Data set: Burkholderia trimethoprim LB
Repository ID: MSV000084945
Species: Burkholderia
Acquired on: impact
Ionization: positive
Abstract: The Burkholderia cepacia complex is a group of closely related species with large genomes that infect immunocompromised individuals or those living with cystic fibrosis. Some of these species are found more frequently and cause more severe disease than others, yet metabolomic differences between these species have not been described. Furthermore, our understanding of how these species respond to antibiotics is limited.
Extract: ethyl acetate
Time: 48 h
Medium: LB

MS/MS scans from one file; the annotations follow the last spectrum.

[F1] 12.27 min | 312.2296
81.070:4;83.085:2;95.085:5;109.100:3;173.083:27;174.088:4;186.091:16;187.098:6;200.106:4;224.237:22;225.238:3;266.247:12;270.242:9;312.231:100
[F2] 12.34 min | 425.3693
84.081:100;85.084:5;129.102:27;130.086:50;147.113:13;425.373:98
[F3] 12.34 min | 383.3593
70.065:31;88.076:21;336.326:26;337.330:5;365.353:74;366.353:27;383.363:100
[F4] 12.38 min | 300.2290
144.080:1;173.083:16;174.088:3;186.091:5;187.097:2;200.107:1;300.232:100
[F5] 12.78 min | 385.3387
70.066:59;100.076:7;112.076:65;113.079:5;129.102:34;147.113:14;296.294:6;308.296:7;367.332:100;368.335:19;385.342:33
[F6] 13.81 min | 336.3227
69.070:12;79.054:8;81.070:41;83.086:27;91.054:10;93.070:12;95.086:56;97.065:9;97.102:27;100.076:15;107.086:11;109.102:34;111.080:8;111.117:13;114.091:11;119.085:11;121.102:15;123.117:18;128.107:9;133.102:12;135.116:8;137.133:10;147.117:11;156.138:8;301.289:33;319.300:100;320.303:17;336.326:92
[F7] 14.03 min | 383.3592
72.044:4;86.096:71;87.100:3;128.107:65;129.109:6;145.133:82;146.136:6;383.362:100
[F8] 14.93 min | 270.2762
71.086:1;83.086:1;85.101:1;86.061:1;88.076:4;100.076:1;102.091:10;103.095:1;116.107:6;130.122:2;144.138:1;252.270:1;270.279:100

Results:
F1 (312.2296): C21H30NO+; most likely C21H29NO as [M+H]+. No structure assigned. Likely class: Quinolines and derivatives. Estimated probability 0.96.
Ranked candidates for C21H29NO [M+H]+: CCCCCCC=CCCCc1cc(=O)c2ccccc2n1C (in silico) 12%; CCCCCCCCC=CCc1[nH]c2ccccc2c(=O)c1C 4%; none of these 84%
Assigned peaks: 81.070 C6H9+; 83.085 C6H11+; 95.085 C7H11+; 109.100 C8H13+; 186.091 C12H12NO+; 200.106 C13H14NO+; 312.231 C21H30NO+ precursor
F2 (425.3693): C25H49N2O3+; most likely C25H48N2O3 as [M+H]+. No structure assigned. Likely class: Carboxylic acids and derivatives.
Assigned peaks: 84.081 C5H10N+; 129.102 C6H13N2O+; 130.086 C6H12NO2+; 147.113 C6H15N2O2+; 425.373 C25H49N2O3+ precursor
F3 (383.3593): C23H47N2O2+; most likely C23H46N2O2 as [M+H]+. No structure assigned.
Assigned peaks: 70.065 C4H8N+; 88.076 C4H10NO+; 336.326 C22H42NO+ (CH5NO lost); 365.353 C23H45N2O+ (H2O lost); 383.363 C23H47N2O2+ precursor
F4 (300.2290): C20H30NO+; most likely C20H29NO as [M+H]+. No structure assigned.
Ranked candidates for C20H29NO [M+H]+: 1-methyl-2-n-decylquinolin-4(1h)-one, CCCCCCCCCCc1cc(=O)c2ccccc2n1C 14%; none of these 86%
Assigned peaks: 144.080 C10H10N+; 186.091 C12H12NO+; 200.107 C13H14NO+; 300.232 C20H30NO+ precursor
F5 (385.3387): C22H45N2O3+; most likely C22H44N2O3 as [M+H]+. No structure assigned. Likely class: Carboxylic acids and derivatives. Estimated probability 0.95.
Assigned peaks: 70.066 C4H8N+; 100.076 C5H10NO+; 112.076 C6H10NO+; 129.102 C6H13N2O+; 147.113 C6H15N2O2+; 296.294 C19H38NO+ (C3H7NO2 lost); 308.296 C20H38NO+ (C2H7NO2 lost); 367.332 C22H43N2O2+ (H2O lost); 385.342 C22H45N2O3+ precursor
F6 (336.3227): C22H42NO+; most likely C22H41NO as [M+H]+. No structure assigned.
Assigned peaks: 69.070 C5H9+; 79.054 C6H7+; 81.070 C6H9+; 83.086 C6H11+; 91.054 C7H7+; 93.070 C7H9+; 95.086 C7H11+; 97.065 C6H9O+; 97.102 C7H13+; 100.076 C5H10NO+; 107.086 C8H11+; 109.102 C8H13+; 111.080 C7H11O+; 111.117 C8H15+; 114.091 C6H12NO+; 119.085 C9H11+; 121.102 C9H13+; 123.117 C9H15+; 128.107 C7H14NO+; 133.102 C10H13+; 135.116 C10H15+; 137.133 C10H17+; 147.117 C11H15+; 156.138 C9H18NO+; 301.289 C22H37+ (H2O + NH3 lost); 319.300 C22H39O+ (NH3 lost); 336.326 C22H42NO+ precursor
F7 (383.3592): C23H47N2O2+; most likely C23H46N2O2 as [M+H]+. No structure assigned.
Ranked candidates for C23H46N2O2 [M+H]+: CCCCCCCCCCCCCCCC(=O)NCCCCCNC(C)=O (in silico) 19%; none of these 81%
Assigned peaks: 72.044 C3H6NO+; 86.096 C5H12N+; 128.107 C7H14NO+; 145.133 C7H17N2O+; 383.362 C23H47N2O2+ precursor
F8 (270.2762): C17H36NO+; most likely C17H35NO as [M+H]+. No structure assigned.
Assigned peaks: 71.086 C5H11+; 83.086 C6H11+; 85.101 C6H13+; 86.061 C4H8NO+; 88.076 C4H10NO+; 100.076 C5H10NO+; 102.091 C5H12NO+; 116.107 C6H14NO+; 130.122 C7H16NO+; 144.138 C8H18NO+; 252.270 C17H34N+ (H2O lost); 270.279 C17H36NO+ precursor
